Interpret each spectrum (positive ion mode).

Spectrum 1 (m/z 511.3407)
ion at 67.0549, 70 C5H7+
ion at 79.0548, 61 C6H7+
ion at 81.0704, 51 C6H9+
ion at 91.0546, 71 C7H7+
ion at 105.0702, 56 C8H9+
ion at 129.0699, 52 C10H9+
ion at 131.0856, 43 C10H11+
ion at 143.0854, 41 C11H11+
ion at 155.0854, 53 C12H11+
ion at 167.0854, 41 C13H11+
ion at 169.1012, 56 C13H13+
ion at 183.1167, 42 C14H15+
ion at 419.2942, 41
ion at 511.3415, 100 precursor
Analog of 3-O-Acetyl-16alpha-hydroxytrametenolic acid (CC(=O)OC1CCC2(C)C3=C(CCC2C1(C)C)C1(C)CC(O)C(C(CCC=C(C)C)C(=O)O)C1(C)CC3); mass difference -4.0313, -H4. That gives C32H46O5 ([M+H]+). The formula is firmer than the structure. Observed at 906 s.

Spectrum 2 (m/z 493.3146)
ion at 55.0549, 13 C4H7+
ion at 67.0548, 30 C5H7+
ion at 79.0547, 40 C6H7+
ion at 81.0704, 100 C6H9+
ion at 91.0545, 17 C7H7+
ion at 93.0703, 12 C7H9+
ion at 95.0496, 10 C6H7O+
ion at 95.0859, 12 C7H11+
ion at 105.0702, 11 C8H9+
ion at 109.0651, 19 C7H9O+
ion at 109.1015, 10 C8H13+
ion at 119.0857, 9 C9H11+
ion at 201.1118, 22 C10H17O4+
ion at 275.2000, 15 C18H27O2+
The ion is C28H45O7+. Observed at 772 s.

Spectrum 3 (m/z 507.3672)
ion at 55.0548, 30 C4H7+
ion at 67.0548, 100 C5H7+
ion at 79.0547, 39 C6H7+
ion at 81.0704, 58 C6H9+
ion at 83.0861, 14 C6H11+
ion at 91.0547, 27 C7H7+
ion at 93.0703, 35 C7H9+
ion at 95.0858, 34 C7H11+
ion at 105.0702, 12 C8H9+
ion at 107.0857, 16 C8H11+
ion at 109.1014, 38 C8H13+
ion at 229.1431, 20 C12H21O4+
ion at 261.2210, 21 C18H29O+
ion at 335.2577, 14 C21H35O3+
The ion is C30H51O6+. Observed at 896 s.

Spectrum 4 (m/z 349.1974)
ion at 55.0549, 11 C4H7+
ion at 57.0342, 11 C3H5O+
ion at 67.0548, 24 C5H7+
ion at 79.0548, 30 C6H7+
ion at 81.0704, 34 C6H9+
ion at 91.0547, 21 C7H7+
ion at 93.0703, 15 C7H9+
ion at 95.0496, 12 C6H7O+
ion at 95.0859, 14 C7H11+
ion at 105.0702, 18 C8H9+
ion at 109.0650, 9 C7H9O+
ion at 119.0857, 12 C9H11+
ion at 275.2001, 20 C16H28NaO2+ (C2H2O3 lost)
ion at 349.1979, 100 precursor
Ion C18H30NaO5+, likely [M+Na]+ of C18H30O5; structure open. Observed at 783 s.

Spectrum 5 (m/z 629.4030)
ion at 55.0549, 22 C4H7+
ion at 67.0548, 46 C5H7+
ion at 69.0705, 25 C5H9+
ion at 79.0548, 64 C6H7+
ion at 81.0704, 100 C6H9+
ion at 91.0547, 60 C7H7+
ion at 93.0703, 31 C7H9+
ion at 95.0495, 19 C6H7O+
ion at 95.0860, 23 C7H11+
ion at 105.0702, 33 C8H9+
ion at 109.0651, 32 C7H9O+
ion at 119.0857, 21 C9H11+
ion at 121.1013, 19 C9H13+
ion at 275.2002, 23 C18H27O2+
Ion C37H57O8+, likely [M+H]+ of C37H56O8; structure open. Observed at 905 s.

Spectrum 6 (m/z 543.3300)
ion at 55.0548, 25 C4H7+
ion at 67.0548, 65 C5H7+
ion at 79.0547, 100 C6H7+
ion at 81.0704, 99 C6H9+
ion at 91.0546, 80 C7H7+
ion at 93.0703, 44 C7H9+
ion at 95.0495, 38 C6H7O+
ion at 95.0859, 22 C7H11+
ion at 105.0701, 39 C8H9+
ion at 107.0494, 36 C7H7O+
ion at 109.0650, 27 C7H9O+
ion at 119.0856, 20 C9H11+
ion at 131.0854, 26 C10H11+
ion at 543.3309, 39 precursor
Best ion formula, uncertain: C32H47O7+. Observed at 791 s.

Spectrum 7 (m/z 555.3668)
ion at 55.0549, 20 C4H7+
ion at 67.0549, 43 C5H7+
ion at 79.0548, 75 C6H7+
ion at 81.0704, 100 C6H9+
ion at 91.0547, 41 C7H7+
ion at 93.0703, 27 C7H9+
ion at 95.0496, 20 C6H7O+
ion at 95.0860, 18 C7H11+
ion at 105.0702, 28 C8H9+
ion at 109.0651, 31 C7H9O+
ion at 117.0701, 11 C9H9+
ion at 119.0857, 21 C9H11+
ion at 147.1167, 11 C11H15+
ion at 275.2002, 19 C18H27O2+
The ion is C34H51O6+. Observed at 886 s.

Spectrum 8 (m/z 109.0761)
ion at 65.0392, 3 C5H5+ (CH4N2 lost)
ion at 65.9930, 3
ion at 67.0422, 2
ion at 67.0548, 3 C5H7+ (CH2N2 lost)
ion at 68.0501, 24 C4H6N+ (C2H3N lost)
ion at 69.0579, 3
ion at 71.9408, 4
ion at 74.9982, 11
ion at 77.0016, 3
ion at 82.0656, 13 C5H8N+ (HCN lost)
ion at 86.0069, 9
ion at 89.0088, 8
ion at 98.0140, 5
ion at 109.0763, 100 precursor
The ion is C6H9N2+. Possibly formed in the source. Observed at 957 s.

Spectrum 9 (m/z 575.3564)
ion at 55.0548, 19 C4H7+
ion at 57.0705, 33 C4H9+
ion at 67.0548, 100 C5H7+
ion at 69.0705, 25 C5H9+
ion at 79.0547, 59 C6H7+
ion at 81.0704, 100 C6H9+
ion at 91.0546, 38 C7H7+
ion at 93.0703, 32 C7H9+
ion at 95.0495, 29 C6H7O+
ion at 95.0859, 51 C7H11+
ion at 105.0702, 23 C8H9+
ion at 109.1014, 18 C8H13+
ion at 195.1015, 19 C11H15O3+
ion at 575.3567, 21 precursor
The ion is C33H51O8+. Observed at 792 s.

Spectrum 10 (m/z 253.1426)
ion at 55.0549, 10 C4H7+
ion at 57.0341, 17 C3H5O+
ion at 67.0549, 40 C5H7+
ion at 79.0548, 24 C6H7+
ion at 81.0340, 11 C5H5O+
ion at 81.0704, 19 C6H9+
ion at 83.0497, 17 C5H7O+
ion at 91.0547, 100 C7H7+
ion at 93.0703, 7 C7H9+
ion at 95.0496, 9 C6H7O+
ion at 105.0702, 32 C8H9+
ion at 119.0857, 9 C9H11+
ion at 133.1012, 26 C10H13+
ion at 161.0960, 10 C11H13O+ (C3H8O3 lost)
The ion is C14H21O4+. Observed at 976 s.

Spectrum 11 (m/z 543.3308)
ion at 55.0549, 38 C4H7+
ion at 67.0548, 81 C5H7+
ion at 79.0547, 100 C6H7+
ion at 81.0704, 73 C6H9+
ion at 91.0546, 90 C7H7+
ion at 93.0703, 60 C7H9+
ion at 95.0495, 60 C6H7O+
ion at 105.0701, 60 C8H9+
ion at 107.0494, 77 C7H7O+
ion at 131.0856, 43 C10H11+
ion at 177.0908, 52 C11H13O2+
ion at 195.1014, 39 C11H15O3+
ion at 275.2000, 56 C18H27O2+
ion at 543.3313, 83 precursor
Best ion formula, uncertain: C32H47O7+. Observed at 748 s.

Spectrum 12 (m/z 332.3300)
ion at 58.0658, 25 C3H8N+
ion at 65.0392, 6 C5H5+
ion at 91.0547, 100 C7H7+
ion at 119.0857, 4
ion at 217.9925, 2
ion at 218.0007, 2
ion at 240.2178, 1
ion at 240.2683, 19 C16H34N+ (C7H8 lost)
ion at 332.3306, 72 precursor
Benzyl-dimethyl-tetradecylammonium, CCCCCCCCCCCCCC[N+](C)(C)Cc1ccccc1 or a close isomer (C23H42N, [M]+). Observed at 804 s.
Ranked candidates for C23H42N [M]+: Benzyl-dimethyl-tetradecylammonium, CCCCCCCCCCCCCC[N+](C)(C)Cc1ccccc1 48%; not listed 52%

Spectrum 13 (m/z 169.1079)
ion at 56.0501, 28 C3H6N+
ion at 59.0610, 48 C2H7N2+
ion at 70.0657, 36 C4H8N+ (C3H5N3O lost)
ion at 72.0814, 20 C4H10N+ (C3H3N3O lost)
ion at 84.0813, 48 C5H10N+ (C2H3N3O lost)
ion at 85.0766, 46 C4H9N2+ (C3H4N2O lost)
ion at 97.0764, 21 C5H9N2+ (C2H4N2O lost)
ion at 110.0715, 37 C5H8N3+ (C2H5NO lost)
ion at 111.0919, 100 C6H11N2+ (CH2N2O lost)
ion at 112.0872, 24 C5H10N3+ (C2H3NO lost)
ion at 126.1027, 30 C6H12N3+ (HNCO lost)
ion at 128.1182, 30
ion at 152.1181, 36
ion at 169.1084, 52 precursor
The ion is C7H13N4O+. Observed at 1075 s.

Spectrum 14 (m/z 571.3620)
ion at 55.0549, 32 C4H7+
ion at 67.0549, 68 C5H7+
ion at 79.0548, 77 C6H7+
ion at 81.0704, 100 C6H9+
ion at 91.0546, 43 C7H7+
ion at 93.0703, 31 C7H9+
ion at 95.0495, 41 C6H7O+
ion at 95.0860, 22 C7H11+
ion at 105.0701, 29 C8H9+
ion at 107.0493, 25 C7H7O+
ion at 107.0858, 18 C8H11+
ion at 109.0651, 34 C7H9O+
ion at 223.1327, 20 C13H19O3+
ion at 571.3627, 47 precursor
The ion is C34H51O7+. Observed at 838 s.

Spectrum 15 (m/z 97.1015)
ion at 53.0393, 3
ion at 54.0346, 1
ion at 55.0549, 100 C4H7+ (C3H6 lost)
ion at 56.0502, 21
ion at 68.0500, 2
ion at 69.0453, 4
ion at 69.0705, 7 C5H9+ (C2H4 lost)
ion at 70.0293, 2
ion at 70.0657, 6
ion at 80.0136, 2
ion at 80.0500, 3
ion at 82.0531, 2
ion at 85.9664, 1
ion at 97.1016, 2 precursor
The ion is C7H13+. Possibly formed in the source. Observed at 814 s.

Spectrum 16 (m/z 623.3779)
ion at 55.0549, 25 C4H7+
ion at 67.0548, 66 C5H7+
ion at 79.0548, 67 C6H7+
ion at 81.0704, 100 C6H9+
ion at 91.0546, 59 C7H7+
ion at 93.0703, 41 C7H9+
ion at 95.0859, 26 C7H11+
ion at 105.0701, 39 C8H9+
ion at 107.0858, 24 C8H11+
ion at 109.0650, 28 C7H9O+
ion at 119.0857, 31 C9H11+
ion at 131.0855, 22 C10H11+
ion at 133.1012, 23 C10H13+
ion at 275.2002, 64 C18H27O2+
Best ion formula, uncertain: C34H55O10+. Observed at 888 s.

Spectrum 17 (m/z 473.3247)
ion at 55.0549, 27 C4H7+
ion at 57.0341, 32 C3H5O+
ion at 67.0549, 61 C5H7+
ion at 79.0548, 100 C6H7+
ion at 81.0704, 41 C6H9+
ion at 91.0546, 53 C7H7+
ion at 93.0703, 85 C7H9+
ion at 95.0495, 27 C6H7O+
ion at 95.0859, 26 C7H11+
ion at 105.0701, 34 C8H9+
ion at 107.0858, 20 C8H11+
ion at 121.1012, 44 C9H13+
ion at 131.0856, 27 C10H11+
ion at 473.3249, 37 precursor
The ion is C29H45O5+. Observed at 893 s.

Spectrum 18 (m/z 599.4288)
ion at 55.0549, 25 C4H7+
ion at 67.0549, 100 C5H7+
ion at 69.0705, 18 C5H9+
ion at 79.0548, 61 C6H7+
ion at 81.0704, 75 C6H9+
ion at 91.0547, 53 C7H7+
ion at 93.0703, 48 C7H9+
ion at 95.0859, 48 C7H11+
ion at 105.0702, 30 C8H9+
ion at 107.0858, 19 C8H11+
ion at 109.1015, 16 C8H13+
ion at 119.0857, 26 C9H11+
ion at 121.1013, 24 C9H13+
ion at 131.0855, 15 C10H11+
The ion is C37H59O6+. This ion alone may not settle the call. Observed at 902 s.

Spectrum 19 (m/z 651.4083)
ion at 55.0549, 32 C4H7+
ion at 67.0549, 100 C5H7+
ion at 69.0341, 19 C4H5O+
ion at 79.0548, 41 C6H7+
ion at 81.0341, 42 C5H5O+
ion at 81.0704, 60 C6H9+
ion at 83.0497, 18 C5H7O+
ion at 91.0548, 35 C7H7+
ion at 93.0704, 26 C7H9+
ion at 95.0497, 15 C6H7O+
ion at 95.0859, 31 C7H11+
ion at 105.0702, 25 C8H9+
ion at 109.1015, 35 C8H13+
ion at 119.0858, 15 C9H11+
The ion is C36H59O10+. Observed at 890 s.

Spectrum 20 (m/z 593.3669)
ion at 67.0548, 61 C5H7+
ion at 69.0704, 22 C5H9+
ion at 71.0497, 35 C4H7O+
ion at 79.0547, 83 C6H7+
ion at 81.0340, 20 C5H5O+
ion at 81.0704, 100 C6H9+
ion at 91.0546, 62 C7H7+
ion at 93.0703, 42 C7H9+
ion at 95.0495, 23 C6H7O+
ion at 95.0859, 20 C7H11+
ion at 105.0702, 35 C8H9+
ion at 109.0651, 20 C7H9O+
ion at 131.0856, 30 C10H11+
ion at 149.0960, 25 C10H13O+
Best ion formula, uncertain: C33H53O9+. Observed at 792 s.

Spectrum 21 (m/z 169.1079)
ion at 56.0501, 26 C3H6N+
ion at 59.0610, 41 C2H7N2+
ion at 70.0657, 41 C4H8N+ (C3H5N3O lost)
ion at 84.0813, 36 C5H10N+ (C2H3N3O lost)
ion at 85.0765, 86 C4H9N2+ (C3H4N2O lost)
ion at 97.0764, 25 C5H9N2+ (C2H4N2O lost)
ion at 110.0715, 36 C5H8N3+ (C2H5NO lost)
ion at 111.0919, 100 C6H11N2+ (CH2N2O lost)
ion at 112.0871, 26 C5H10N3+ (C2H3NO lost)
ion at 125.0822, 23 C5H9N4+ (C2H4O lost)
ion at 126.1026, 23 C6H12N3+ (HNCO lost)
ion at 128.1183, 29
ion at 152.1181, 30
ion at 169.1083, 47 precursor
The ion is C7H13N4O+. Observed at 1103 s.

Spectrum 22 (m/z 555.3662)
ion at 55.0549, 32 C4H7+
ion at 67.0548, 80 C5H7+
ion at 79.0548, 100 C6H7+
ion at 81.0704, 60 C6H9+
ion at 91.0546, 96 C7H7+
ion at 93.0703, 59 C7H9+
ion at 95.0495, 39 C6H7O+
ion at 95.0859, 30 C7H11+
ion at 105.0701, 52 C8H9+
ion at 119.0857, 29 C9H11+
ion at 131.0856, 23 C10H11+
ion at 147.1168, 25 C11H15+
ion at 171.1166, 22 C13H15+
ion at 275.2001, 83 C18H27O2+
The ion is C34H51O6+. Observed at 844 s.

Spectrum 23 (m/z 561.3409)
ion at 55.0549, 28 C4H7+
ion at 67.0548, 76 C5H7+
ion at 69.0705, 37 C5H9+
ion at 79.0548, 99 C6H7+
ion at 81.0704, 87 C6H9+
ion at 91.0546, 100 C7H7+
ion at 93.0703, 61 C7H9+
ion at 95.0494, 36 C6H7O+
ion at 95.0859, 30 C7H11+
ion at 105.0702, 49 C8H9+
ion at 117.0700, 22 C9H9+
ion at 119.0857, 31 C9H11+
ion at 121.1013, 29 C9H13+
ion at 131.0854, 30 C10H11+
The ion is C32H49O8+. Observed at 788 s.

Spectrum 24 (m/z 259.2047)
ion at 69.0705, 40 C5H9+
ion at 71.0498, 32 C4H7O+
ion at 91.0547, 35 C7H7+
ion at 105.0702, 48 C8H9+
ion at 107.0858, 26 C8H11+
ion at 119.0857, 74 C9H11+
ion at 133.1012, 49 C10H13+
ion at 145.1011, 43 C11H13+
ion at 147.1167, 27 C11H15+
ion at 159.1168, 32 C12H15+
ion at 161.1324, 51 C12H17+ (C6H10O lost)
ion at 175.1481, 100 C13H19+ (C5H8O lost)
ion at 201.1636, 33 C15H21+ (C3H6O lost)
ion at 259.2053, 67 precursor
The ion is C18H27O+. Observed at 1027 s.

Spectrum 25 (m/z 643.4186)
ion at 55.0549, 23 C4H7+
ion at 67.0548, 65 C5H7+
ion at 69.0705, 22 C5H9+
ion at 71.0498, 53 C4H7O+
ion at 79.0548, 79 C6H7+
ion at 81.0704, 100 C6H9+
ion at 91.0547, 83 C7H7+
ion at 93.0703, 46 C7H9+
ion at 95.0496, 32 C6H7O+
ion at 95.0859, 29 C7H11+
ion at 105.0702, 44 C8H9+
ion at 119.0857, 30 C9H11+
ion at 131.0855, 24 C10H11+
ion at 149.0960, 21 C10H13O+
The ion is C38H59O8+. Observed at 905 s.

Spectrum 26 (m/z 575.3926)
ion at 55.0548, 28 C4H7+
ion at 57.0705, 32 C4H9+
ion at 67.0549, 100 C5H7+
ion at 69.0705, 21 C5H9+
ion at 71.0861, 17 C5H11+
ion at 79.0548, 35 C6H7+
ion at 81.0704, 81 C6H9+
ion at 83.0860, 14 C6H11+
ion at 91.0547, 28 C7H7+
ion at 93.0703, 28 C7H9+
ion at 95.0859, 55 C7H11+
ion at 105.0701, 19 C8H9+
ion at 107.0858, 11 C8H11+
ion at 109.1014, 22 C8H13+
The ion is C34H55O7+. Observed at 894 s.

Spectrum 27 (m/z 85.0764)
ion at 53.9103, 2
ion at 57.0454, 2 C2H5N2+ (C2H4 lost)
ion at 58.0658, 13 C3H8N+ (HCN lost)
ion at 68.0501, 20 C4H6N+ (NH3 lost)
ion at 77.0546, 1
ion at 85.0766, 100 precursor
The ion is C4H9N2+. Observed at 1054 s.
Ranked candidates for C4H8N2 [M+H]+: 4-aminobutanenitrile, N#CCCCN 23%; 3,4-dihydro-2H-pyrrol-5-amine, NC1=NCCC1 4%; not listed 73%

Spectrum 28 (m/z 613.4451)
ion at 55.0549, 22 C4H7+
ion at 67.0549, 69 C5H7+
ion at 71.0498, 22 C4H7O+
ion at 79.0548, 100 C6H7+
ion at 81.0704, 78 C6H9+
ion at 91.0547, 66 C7H7+
ion at 93.0704, 63 C7H9+
ion at 95.0496, 30 C6H7O+
ion at 95.0859, 26 C7H11+
ion at 105.0702, 36 C8H9+
ion at 107.0858, 16 C8H11+
ion at 119.0857, 22 C9H11+
ion at 121.1013, 32 C9H13+
ion at 275.2002, 17 C18H27O2+
The ion is C38H61O6+. Observed at 1054 s.

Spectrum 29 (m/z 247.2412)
ion at 55.0549, 27 C4H7+
ion at 67.0548, 63 C5H7+
ion at 69.0705, 24 C5H9+
ion at 79.0548, 84 C6H7+
ion at 81.0704, 76 C6H9+
ion at 91.0546, 26 C7H7+
ion at 93.0703, 100 C7H9+
ion at 95.0859, 53 C7H11+
ion at 107.0858, 56 C8H11+
ion at 121.1013, 63 C9H13+
ion at 135.1168, 70 C10H15+
ion at 149.1324, 40 C11H17+ (C7H14 lost)
ion at 163.1479, 21 C12H19+ (C6H12 lost)
ion at 247.2417, 93 precursor
The ion is C18H31+. Observed at 1080 s.

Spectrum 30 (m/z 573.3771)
ion at 55.0549, 28 C4H7+
ion at 67.0549, 65 C5H7+
ion at 79.0548, 80 C6H7+
ion at 81.0704, 60 C6H9+
ion at 91.0547, 83 C7H7+
ion at 93.0703, 68 C7H9+
ion at 95.0496, 32 C6H7O+
ion at 95.0859, 33 C7H11+
ion at 105.0702, 47 C8H9+
ion at 107.0858, 22 C8H11+
ion at 119.0857, 27 C9H11+
ion at 131.0856, 22 C10H11+
ion at 147.1167, 25 C11H15+
ion at 275.2002, 100 C18H27O2+
The ion is C34H53O7+. Observed at 844 s.

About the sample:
Sample origin: Arabidopsis thaliana
Mass spectrometer: Q Exactive
Genotype: sulfotransferase 2a mutant
Treatment: wounding
Method: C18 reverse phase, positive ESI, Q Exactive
Time: 0 h after wounding
Material: leaves
Setting: ambient light
Extract: methanol-water (1:1)
Dataset: Athaliana WT mutant 0-6h positive mode
